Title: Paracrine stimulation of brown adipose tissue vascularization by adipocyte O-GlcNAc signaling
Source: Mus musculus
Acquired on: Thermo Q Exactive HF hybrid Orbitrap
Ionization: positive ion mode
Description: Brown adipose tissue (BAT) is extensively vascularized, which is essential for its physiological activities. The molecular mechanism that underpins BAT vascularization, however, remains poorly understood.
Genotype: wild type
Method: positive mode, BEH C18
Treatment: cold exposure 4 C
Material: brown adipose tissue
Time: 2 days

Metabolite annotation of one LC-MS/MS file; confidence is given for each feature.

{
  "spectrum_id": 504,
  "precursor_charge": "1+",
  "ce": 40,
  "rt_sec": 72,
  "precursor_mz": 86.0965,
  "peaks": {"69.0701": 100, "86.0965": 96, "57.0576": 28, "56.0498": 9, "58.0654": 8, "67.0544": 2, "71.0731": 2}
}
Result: Ion formula C5H12N+; adduct and structure open. Possibly formed in the source.
Annotated peaks: 86.0965: precursor; 69.0701: C5H9+ (NH3 lost); 58.0654: C3H8N+ (C2H4 lost); 56.0498: C3H6N+ (C2H6 lost)

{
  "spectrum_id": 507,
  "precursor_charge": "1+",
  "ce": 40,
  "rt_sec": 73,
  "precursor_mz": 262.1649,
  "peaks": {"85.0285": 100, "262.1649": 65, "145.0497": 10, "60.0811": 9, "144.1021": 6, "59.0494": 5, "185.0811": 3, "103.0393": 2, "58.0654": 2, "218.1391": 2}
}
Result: acylcarnitine; CAR 5:0;O; C12H23NO5; [M+H]+.
Annotated peaks: 262.1649: precursor; 145.0497: C6H9O4+; 144.1021: C7H14NO2+; 85.0285: C4H5O2+; 60.0811: C3H10N+; 59.0494: C3H7O+

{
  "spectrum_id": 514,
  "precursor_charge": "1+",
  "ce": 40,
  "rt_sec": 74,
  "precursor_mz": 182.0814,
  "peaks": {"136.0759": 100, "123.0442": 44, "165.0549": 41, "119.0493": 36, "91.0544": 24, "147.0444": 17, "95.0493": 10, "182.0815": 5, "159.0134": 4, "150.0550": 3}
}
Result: Ion formula C9H12NO3+; adduct and structure open.
Annotated peaks: 182.0815: precursor; 165.0549: C9H9O3+ (NH3 lost); 147.0444: C9H7O2+ (H2O + NH3 lost); 136.0759: C8H10NO+ (CH2O2 lost); 123.0442: C7H7O2+ (C2H5NO lost); 119.0493: C8H7O+ (CH5NO2 lost); 95.0493: C6H7O+ (C3H5NO2 lost); 91.0544: C7H7+ (C2H5NO3 lost)

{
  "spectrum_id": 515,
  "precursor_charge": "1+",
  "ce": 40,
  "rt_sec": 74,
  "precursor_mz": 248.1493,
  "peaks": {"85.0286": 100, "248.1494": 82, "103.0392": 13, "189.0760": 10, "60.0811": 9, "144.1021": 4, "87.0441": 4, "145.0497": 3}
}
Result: CAR 4:0;O, C11H21NO5, [M+H]+ (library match). (acylcarnitine).
Annotated peaks: 248.1494: precursor; 189.0760: C8H13O5+ (C3H9N lost); 144.1021: C7H14NO2+; 103.0392: C4H7O3+; 85.0286: C4H5O2+; 60.0811: C3H10N+

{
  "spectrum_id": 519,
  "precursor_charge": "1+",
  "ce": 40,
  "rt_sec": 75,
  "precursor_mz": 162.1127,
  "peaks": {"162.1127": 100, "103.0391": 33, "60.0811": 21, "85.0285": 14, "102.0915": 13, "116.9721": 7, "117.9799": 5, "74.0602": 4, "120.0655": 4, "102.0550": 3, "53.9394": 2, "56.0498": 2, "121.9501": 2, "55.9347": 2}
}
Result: Ion formula C7H16NO3+; adduct and structure open. Likely class: Organonitrogen compounds.
Annotated peaks: 162.1127: precursor; 120.0655: C4H10NO3+ (C3H6 lost); 103.0391: C4H7O3+ (C3H9N lost); 102.0915: C5H12NO+ (C2H4O2 lost); 102.0550: C4H8NO2+ (C3H8O lost); 85.0285: C4H5O2+ (C3H11NO lost); 74.0602: C3H8NO+ (C4H8O2 lost); 60.0811: C3H10N+; 56.0498: C3H6N+

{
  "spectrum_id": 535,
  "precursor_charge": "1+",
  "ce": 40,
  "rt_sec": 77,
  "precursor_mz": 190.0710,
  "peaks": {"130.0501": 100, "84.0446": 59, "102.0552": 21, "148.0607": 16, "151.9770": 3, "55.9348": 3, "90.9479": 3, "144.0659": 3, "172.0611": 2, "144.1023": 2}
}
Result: Level 2: N-acetyl-dl-glutamic acid | C7H11NO5 | [M+H]+ | CC(=O)NC(CCC(=O)O)C(=O)O.
Annotated peaks: 172.0611: C7H10NO4+ (H2O lost); 148.0607: C5H10NO4+ (C2H2O lost); 144.0659: C6H10NO3+ (CH2O2 lost); 130.0501: C5H8NO3+ from *CC(NC(C)=O)C(=O)O; 102.0552: C4H8NO2+ (C3H4O3 lost); 84.0446: C4H6NO+

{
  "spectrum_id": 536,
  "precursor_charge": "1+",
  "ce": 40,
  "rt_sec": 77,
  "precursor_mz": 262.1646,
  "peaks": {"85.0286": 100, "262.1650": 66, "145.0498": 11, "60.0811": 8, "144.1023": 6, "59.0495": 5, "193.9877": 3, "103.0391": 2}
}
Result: Level 3: CAR 5:0;O | C12H23NO5 | [M+H]+.
Annotated peaks: 262.1650: precursor; 145.0498: C6H9O4+; 144.1023: C7H14NO2+; 85.0286: C4H5O2+; 60.0811: C3H10N+; 59.0495: C3H7O+

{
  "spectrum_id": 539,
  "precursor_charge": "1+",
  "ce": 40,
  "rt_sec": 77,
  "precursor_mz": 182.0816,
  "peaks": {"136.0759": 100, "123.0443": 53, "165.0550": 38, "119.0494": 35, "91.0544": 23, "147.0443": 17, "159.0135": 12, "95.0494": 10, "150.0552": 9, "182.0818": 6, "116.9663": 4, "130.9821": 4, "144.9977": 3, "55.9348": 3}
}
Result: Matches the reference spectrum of Tyrosine. Formula C9H11NO3, ion [M+H]+, structure NC(Cc1ccc(O)cc1)C(=O)O.
Annotated peaks: 182.0818: precursor; 165.0550: C9H9O3+ (NH3 lost); 147.0443: C9H7O2+ (H2O + NH3 lost); 136.0759: C8H10NO+ (CH2O2 lost); 123.0443: C7H7O2+ (C2H5NO lost); 119.0494: C8H7O+ (CH5NO2 lost); 95.0494: C6H7O+ (C3H5NO2 lost); 91.0544: C7H7+ (C2H5NO3 lost)

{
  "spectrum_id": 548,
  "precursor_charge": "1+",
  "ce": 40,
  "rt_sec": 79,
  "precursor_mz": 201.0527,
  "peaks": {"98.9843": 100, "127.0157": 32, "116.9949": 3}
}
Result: Ion C5H14O6P+, likely [M+H]+ of C5H13O6P; structure open.
Possible structures for C5H13O6P [M+H]+ (probability): 39% 2,3-dihydroxypropyl ethyl hydrogen phosphate, CCOP(=O)(O)OCC(O)CO; 19% 1,3-dihydroxypropan-2-yl ethyl hydrogen phosphate, CCOP(=O)(O)OC(CO)CO; 42% something else
Annotated peaks: 127.0157: C2H8O4P+ (C3H6O2 lost); 98.9843: H4O4P+

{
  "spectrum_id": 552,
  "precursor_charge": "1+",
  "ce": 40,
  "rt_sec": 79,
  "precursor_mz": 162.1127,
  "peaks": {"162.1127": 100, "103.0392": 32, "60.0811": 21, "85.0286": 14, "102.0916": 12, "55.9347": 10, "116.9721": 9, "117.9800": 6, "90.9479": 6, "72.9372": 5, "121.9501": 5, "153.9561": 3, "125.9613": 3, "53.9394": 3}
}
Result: Ion formula C7H16NO3+; adduct and structure open.
Annotated peaks: 162.1127: precursor; 103.0392: C4H7O3+ (C3H9N lost); 102.0916: C5H12NO+ (C2H4O2 lost); 85.0286: C4H5O2+ (C3H11NO lost); 60.0811: C3H10N+

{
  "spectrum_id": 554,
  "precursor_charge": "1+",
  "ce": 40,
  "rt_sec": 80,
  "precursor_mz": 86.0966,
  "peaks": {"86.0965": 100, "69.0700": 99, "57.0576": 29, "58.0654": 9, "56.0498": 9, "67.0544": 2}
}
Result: Ion formula C5H12N+; adduct and structure open. Possibly formed in the source.
Annotated peaks: 86.0965: precursor; 69.0700: C5H9+ (NH3 lost); 58.0654: C3H8N+ (C2H4 lost); 56.0498: C3H6N+ (C2H6 lost)

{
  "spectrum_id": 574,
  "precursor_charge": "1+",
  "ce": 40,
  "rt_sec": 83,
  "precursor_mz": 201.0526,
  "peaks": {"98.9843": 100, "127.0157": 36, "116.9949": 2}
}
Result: Ion C5H14O6P+, likely [M+H]+ of C5H13O6P; structure open.
Possible structures for C5H13O6P [M+H]+ (probability): 39% 2,3-dihydroxypropyl ethyl hydrogen phosphate, CCOP(=O)(O)OCC(O)CO; 19% 1,3-dihydroxypropan-2-yl ethyl hydrogen phosphate, CCOP(=O)(O)OC(CO)CO; 42% something else
Annotated peaks: 127.0157: C2H8O4P+ (C3H6O2 lost); 98.9843: H4O4P+

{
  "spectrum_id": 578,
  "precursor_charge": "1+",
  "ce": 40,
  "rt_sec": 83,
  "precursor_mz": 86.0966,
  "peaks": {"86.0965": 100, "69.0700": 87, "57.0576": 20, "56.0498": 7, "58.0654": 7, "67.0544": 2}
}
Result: Ion formula C5H12N+; adduct and structure open. Possibly formed in the source.
Annotated peaks: 86.0965: precursor; 69.0700: C5H9+ (NH3 lost); 58.0654: C3H8N+ (C2H4 lost); 56.0498: C3H6N+ (C2H6 lost)

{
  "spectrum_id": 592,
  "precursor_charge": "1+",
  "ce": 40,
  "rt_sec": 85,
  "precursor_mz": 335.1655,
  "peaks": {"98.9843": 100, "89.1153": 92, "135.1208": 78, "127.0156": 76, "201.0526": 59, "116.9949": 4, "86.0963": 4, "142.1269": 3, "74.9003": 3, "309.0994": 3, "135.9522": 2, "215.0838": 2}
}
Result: No annotation.

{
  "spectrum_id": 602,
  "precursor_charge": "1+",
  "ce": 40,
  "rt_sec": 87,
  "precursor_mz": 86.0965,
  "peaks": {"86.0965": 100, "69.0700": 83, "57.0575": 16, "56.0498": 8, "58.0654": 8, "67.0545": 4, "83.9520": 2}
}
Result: Ion formula C5H12N+; adduct and structure open. Possibly formed in the source.
Annotated peaks: 86.0965: precursor; 69.0700: C5H9+ (NH3 lost); 58.0654: C3H8N+ (C2H4 lost); 56.0498: C3H6N+ (C2H6 lost)

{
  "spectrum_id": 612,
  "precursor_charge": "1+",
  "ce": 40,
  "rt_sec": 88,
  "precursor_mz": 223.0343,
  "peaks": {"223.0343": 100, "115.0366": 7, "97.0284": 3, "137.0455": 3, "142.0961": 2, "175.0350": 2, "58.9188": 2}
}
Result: Ion C5H13NaO6P+, likely [M+Na]+ of C5H13O6P; structure open. Another ion of the same compound would help confirm this.
Annotated peaks: 223.0343: precursor; 115.0366: C3H8NaO3+; 97.0284: C5H5O2+

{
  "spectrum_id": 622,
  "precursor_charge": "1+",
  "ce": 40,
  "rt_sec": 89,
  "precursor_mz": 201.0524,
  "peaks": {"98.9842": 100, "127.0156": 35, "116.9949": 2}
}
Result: Ion C5H14O6P+, likely [M+H]+ of C5H13O6P; structure open.
Possible structures for C5H13O6P [M+H]+ (probability): 39% 2,3-dihydroxypropyl ethyl hydrogen phosphate, CCOP(=O)(O)OCC(O)CO; 19% 1,3-dihydroxypropan-2-yl ethyl hydrogen phosphate, CCOP(=O)(O)OC(CO)CO; 42% something else
Annotated peaks: 127.0156: C2H8O4P+ (C3H6O2 lost); 98.9842: H4O4P+

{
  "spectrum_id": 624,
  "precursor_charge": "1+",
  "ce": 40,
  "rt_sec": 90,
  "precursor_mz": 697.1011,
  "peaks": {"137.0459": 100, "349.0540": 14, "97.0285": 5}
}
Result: Ion formula C20H27N8O16P2+; adduct and structure open. Likely class: Purine nucleotides.
Possible structures for C10H13N4O8P [2M+H]+ (probability): 30% Inosine-5'-monophosphate, O=c1nc[nH]c2c1ncn2C1OC(COP(=O)(O)O)C(O)C1O; 70% something else
Annotated peaks: 137.0459: C5H5N4O+; 97.0285: C5H5O2+

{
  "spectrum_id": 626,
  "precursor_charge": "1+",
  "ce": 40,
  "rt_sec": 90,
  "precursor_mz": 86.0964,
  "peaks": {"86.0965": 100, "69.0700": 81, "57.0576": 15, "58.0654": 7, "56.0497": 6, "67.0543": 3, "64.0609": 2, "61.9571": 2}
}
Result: Ion formula C5H12N+; adduct and structure open. Possibly formed in the source.
Annotated peaks: 86.0965: precursor; 69.0700: C5H9+ (NH3 lost); 58.0654: C3H8N+ (C2H4 lost); 56.0497: C3H6N+ (C2H6 lost)

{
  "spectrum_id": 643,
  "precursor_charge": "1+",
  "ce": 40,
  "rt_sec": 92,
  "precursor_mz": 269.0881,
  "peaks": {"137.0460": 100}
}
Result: [M+H]+ of C10H12N4O5: Inosine, O=c1nc[nH]c2c1ncn2C1OC(CO)C(O)C1O. Likely class: Purine nucleosides.
Possible structures for C10H12N4O5 [M+H]+ (probability): 90% Inosine, O=c1nc[nH]c2c1ncn2C1OC(CO)C(O)C1O; 10% something else
Annotated peaks: 137.0460: C5H5N4O+ from *n1cnc2c(=O)nc[nH]c21

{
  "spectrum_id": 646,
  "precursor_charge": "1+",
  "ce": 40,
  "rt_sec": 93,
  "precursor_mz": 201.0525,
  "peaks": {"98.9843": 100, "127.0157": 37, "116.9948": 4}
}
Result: Ion C5H14O6P+, likely [M+H]+ of C5H13O6P; structure open.
Possible structures for C5H13O6P [M+H]+ (probability): 39% 2,3-dihydroxypropyl ethyl hydrogen phosphate, CCOP(=O)(O)OCC(O)CO; 19% 1,3-dihydroxypropan-2-yl ethyl hydrogen phosphate, CCOP(=O)(O)OC(CO)CO; 42% something else
Annotated peaks: 127.0157: C2H8O4P+ (C3H6O2 lost); 98.9843: H4O4P+

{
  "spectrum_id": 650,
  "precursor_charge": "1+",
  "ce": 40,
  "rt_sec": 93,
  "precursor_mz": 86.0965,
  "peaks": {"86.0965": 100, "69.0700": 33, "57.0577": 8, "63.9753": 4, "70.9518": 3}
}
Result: Ion formula C5H12N+; adduct and structure open. Possibly formed in the source.
Annotated peaks: 86.0965: precursor; 69.0700: C5H9+ (NH3 lost)

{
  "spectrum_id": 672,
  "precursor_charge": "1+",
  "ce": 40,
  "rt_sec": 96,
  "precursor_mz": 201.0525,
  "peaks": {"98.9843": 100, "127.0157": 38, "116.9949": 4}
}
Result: Ion C5H14O6P+, likely [M+H]+ of C5H13O6P; structure open.
Possible structures for C5H13O6P [M+H]+ (probability): 39% 2,3-dihydroxypropyl ethyl hydrogen phosphate, CCOP(=O)(O)OCC(O)CO; 19% 1,3-dihydroxypropan-2-yl ethyl hydrogen phosphate, CCOP(=O)(O)OC(CO)CO; 42% something else
Annotated peaks: 127.0157: C2H8O4P+ (C3H6O2 lost); 98.9843: H4O4P+

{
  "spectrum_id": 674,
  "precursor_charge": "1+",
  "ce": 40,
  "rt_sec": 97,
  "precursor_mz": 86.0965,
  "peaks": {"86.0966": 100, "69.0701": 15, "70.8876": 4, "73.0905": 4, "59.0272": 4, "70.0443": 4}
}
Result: Ion formula C5H12N+; adduct and structure open. Possibly formed in the source.
Annotated peaks: 86.0966: precursor; 69.0701: C5H9+ (NH3 lost)

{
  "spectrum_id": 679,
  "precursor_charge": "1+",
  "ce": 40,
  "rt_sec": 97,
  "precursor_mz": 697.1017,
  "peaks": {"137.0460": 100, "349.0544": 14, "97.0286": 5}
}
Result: Ion formula C20H27N8O16P2+; adduct and structure open.
Possible structures for C10H13N4O8P [2M+H]+ (probability): 30% Inosine-5'-monophosphate, O=c1nc[nH]c2c1ncn2C1OC(COP(=O)(O)O)C(O)C1O; 70% something else
Annotated peaks: 137.0460: C5H5N4O+; 97.0286: C5H5O2+

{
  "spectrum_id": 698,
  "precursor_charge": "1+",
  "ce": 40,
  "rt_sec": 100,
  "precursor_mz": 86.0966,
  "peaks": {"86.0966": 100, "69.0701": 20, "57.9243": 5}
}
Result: Ion formula C5H12N+; adduct and structure open. Possibly formed in the source.
Annotated peaks: 86.0966: precursor; 69.0701: C5H9+ (NH3 lost)

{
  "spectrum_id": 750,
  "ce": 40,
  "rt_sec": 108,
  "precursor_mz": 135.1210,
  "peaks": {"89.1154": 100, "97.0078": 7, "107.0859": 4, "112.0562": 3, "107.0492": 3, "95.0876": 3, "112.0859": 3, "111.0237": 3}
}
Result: No confident match or formula.

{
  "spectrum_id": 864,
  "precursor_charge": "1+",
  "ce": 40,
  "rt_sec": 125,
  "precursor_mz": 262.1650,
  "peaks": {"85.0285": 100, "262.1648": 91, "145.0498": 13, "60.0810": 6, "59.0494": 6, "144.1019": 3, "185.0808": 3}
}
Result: acylcarnitine; CAR 5:0;O; C12H23NO5; [M+H]+.
Annotated peaks: 262.1648: precursor; 145.0498: C6H9O4+; 85.0285: C4H5O2+; 60.0810: C3H10N+; 59.0494: C3H7O+

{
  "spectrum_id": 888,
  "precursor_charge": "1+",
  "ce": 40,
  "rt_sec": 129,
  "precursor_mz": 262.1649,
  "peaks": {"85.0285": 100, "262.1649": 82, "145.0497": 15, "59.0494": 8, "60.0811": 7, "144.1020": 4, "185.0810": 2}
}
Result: [M+H]+ of CAR 5:0;O, C12H23NO5 (rule-based lipid annotation).
Annotated peaks: 262.1649: precursor; 145.0497: C6H9O4+; 85.0285: C4H5O2+; 60.0811: C3H10N+; 59.0494: C3H7O+

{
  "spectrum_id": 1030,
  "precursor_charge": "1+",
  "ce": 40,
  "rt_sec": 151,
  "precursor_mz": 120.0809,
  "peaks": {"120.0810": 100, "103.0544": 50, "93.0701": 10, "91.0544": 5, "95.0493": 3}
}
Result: Ion formula C8H10N+; adduct and structure open. Possibly formed in the source.
Annotated peaks: 120.0810: precursor; 103.0544: C8H7+ (NH3 lost); 93.0701: C7H9+ (HCN lost); 91.0544: C7H7+ (CH3N lost)

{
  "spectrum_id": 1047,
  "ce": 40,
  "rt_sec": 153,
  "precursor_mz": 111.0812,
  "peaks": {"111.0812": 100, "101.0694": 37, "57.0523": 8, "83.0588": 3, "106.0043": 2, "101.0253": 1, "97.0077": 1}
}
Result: Unassigned.

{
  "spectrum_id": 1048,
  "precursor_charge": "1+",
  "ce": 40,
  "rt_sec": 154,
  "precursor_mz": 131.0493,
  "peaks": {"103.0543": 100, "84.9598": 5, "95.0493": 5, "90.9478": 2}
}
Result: Ion formula C9H7O+; adduct and structure open.
Possible structures for C9H8O2 [M+H-H2O]+ (probability): 30% Cinnamic acid, O=C(O)C=Cc1ccccc1; 70% something else
Annotated peaks: 103.0543: C8H7+ (CO lost)

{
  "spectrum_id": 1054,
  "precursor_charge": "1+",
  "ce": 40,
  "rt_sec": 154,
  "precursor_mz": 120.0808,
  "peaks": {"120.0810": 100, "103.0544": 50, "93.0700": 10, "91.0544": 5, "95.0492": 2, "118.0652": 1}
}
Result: Ion formula C8H10N+; adduct and structure open.
Annotated peaks: 120.0810: precursor; 103.0544: C8H7+ (NH3 lost); 93.0700: C7H9+ (HCN lost); 91.0544: C7H7+ (CH3N lost)
